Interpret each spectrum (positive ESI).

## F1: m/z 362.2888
Intense (50-100%): 187.132 [C10H19O3+] 109.101 [C8H13+] 81.070 [C6H9+] 67.054 [C5H7+] | Moderate (10-50%): 277.216 [C18H29O2+ loss of CH11NO3] 173.117 [C9H17O3+] 155.106 [C9H15O2+] 95.085 [C7H11+] 93.070 [C7H9+] 55.054 [C4H7+]
Call: Composition C19H40NO5+; not identified further. Class: Fatty Acyls. Confidence 0.91. Elutes at 2.8 min.

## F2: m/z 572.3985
Intense (50-100%): 131.070 [C6H11O3+] 59.049 [C3H7O+] | Moderate (10-50%): 103.075 [C5H11O2+] | Faint (0-10%): 305.195 247.153 189.111 [C9H17O4+] 175.133 117.091 [C6H13O2+] 86.096 57.034
Call: Ion C27H58NO11+, likely [M+NH4]+ of C27H54O11; structure open. Confidence 0.99. Elutes at 2.7 min.
Possible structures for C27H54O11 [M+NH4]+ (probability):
  CC(O)COC(C)COC(C)COC(C)COC(C)COC(C)COC(C)COC(C)COC(C)C(=O)O (in silico) (0.10)
  CC(O)COC(C)COC(C)COC(C)C(=O)OC(C)COC(C)COC(C)COC(C)COC(C)CO (0.08)
  CC(O)COC(C)COC(C)COC(C)COC(C)COC(C)COC(C)COC(C)COCCC(=O)O (0.07)
  other (0.75)

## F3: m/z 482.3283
Intense (50-100%): 428.297 [C27H42NOS+ loss of 3 H2O] 75.026 [C3H7S+] | Moderate (10-50%): 446.307 [C27H44NO2S+ loss of 2 H2O] 337.252 [C24H33O+] 209.132 [C16H17+] | Faint (0-10%): 319.241 [C24H31+] 213.163 [C16H21+] 107.085 [C8H11+] 105.070 [C8H9+] 92.053 [C3H10NS+]
Call: Ion C27H48NO4S+, likely [M+H]+ of C27H47NO4S; structure open. Confidence 0.98. Elutes at 2.7 min.
Possible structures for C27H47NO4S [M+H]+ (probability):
  CSCCNC(=O)CCC(C)C1CCC2C3C(O)CC4CC(O)CCC4(C)C3CC(O)C12C (0.45)
  CSCCNC(=O)CCC(C)C1CCC2C3C(O)C(O)C4CC(O)CCC4(C)C3CCC12C (0.14)
  CSCCNC(=O)CCC(C)C1C(O)CC2C3C(O)CC4CC(O)CCC4(C)C3CCC21C (in silico) (0.03)
  other (0.38)

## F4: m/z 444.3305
Intense (50-100%): 444.327 [precursor] 85.028 [C4H5O2+] | Moderate (10-50%): 60.081 [C3H10N+] | Faint (0-10%): 287.221 [C16H31O4+] 121.101 95.085 [C7H11+] 83.085 81.070 [C6H9+] 69.070 [C5H9+] 67.054
Call: Fragments are those of a acylcarnitine. Mass fits CAR 17:1;O2, C24H45NO6, as [M+H]+. Elutes at 2.8 min.

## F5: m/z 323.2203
Intense (50-100%): 305.210 [C19H29O3+ loss of H2O] 123.044 81.070 [C6H9+] | Moderate (10-50%): 323.220 [precursor] 291.195 107.085 [C8H11+] 95.085 [C7H11+] 93.070 [C7H9+] 69.070 [C5H9+] 67.054 [C5H7+]
Call: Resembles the [M+H-H2O]+ spectrum of FA 18:3;O2 (m/z 293.2111); the precursor differs by +CH2O. Ion formula C19H31O4+. The link is tentative. Elutes at 2.8 min.

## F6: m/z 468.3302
Intense (50-100%): 468.330 [precursor] 85.028 [C4H5O2+] | Moderate (10-50%): 344.172 343.164 95.085 [C7H11+] 93.070 [C7H9+] 91.054 [C7H7+] 81.070 [C6H9+] 67.054 [C5H7+] 60.081 [C3H10N+]
Call: Lipid: CAR 19:3;O2 (C26H45NO6, [M+H]+). Elutes at 2.8 min.

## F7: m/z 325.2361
Intense (50-100%): 293.211 [C18H29O3+ loss of CH4O] 275.200 [C18H27O2+ loss of CH6O2] 95.085 [C7H11+] 93.070 [C7H9+] 81.070 [C6H9+] 69.070 [C5H9+] 67.054 [C5H7+] 55.054 [C4H7+] | Moderate (10-50%): 107.085 [C8H11+] 83.085 [C6H11+]
Call: Composition C19H33O4+; not identified further. Confidence 1.00. Elutes at 2.8 min.

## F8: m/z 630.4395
Intense (50-100%): 131.070 [C6H11O3+] 59.049 [C3H7O+] | Moderate (10-50%): 103.075 [C5H11O2+] | Faint (0-10%): 247.153 233.174 189.112 [C9H17O4+] 175.132 117.091 [C6H13O2+] 100.076 57.034
Call: Ion C30H64NO12+, likely [M+NH4]+ of C30H60O12; structure open. Confidence 0.95. Elutes at 2.8 min.
Possible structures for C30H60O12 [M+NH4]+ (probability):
  CC(O)COC(C)COC(C)COC(C)COC(C)COC(C)COC(C)COC(C)COC(C)COC(C)C(=O)O (in silico) (0.11)
  CC(O)COC(C)COC(C)COC(C)COC(C)COC(C)COC(C)COC(C)COC(C)COCCC(=O)O (0.04)
  other (0.85)

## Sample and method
Source: Mus musculus
Instrument: Q Exactive
Study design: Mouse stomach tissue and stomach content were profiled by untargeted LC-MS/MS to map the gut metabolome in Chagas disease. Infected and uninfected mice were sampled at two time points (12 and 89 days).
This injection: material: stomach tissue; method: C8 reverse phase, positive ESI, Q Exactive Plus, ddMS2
Project: Mice GIMap Stomach Positive
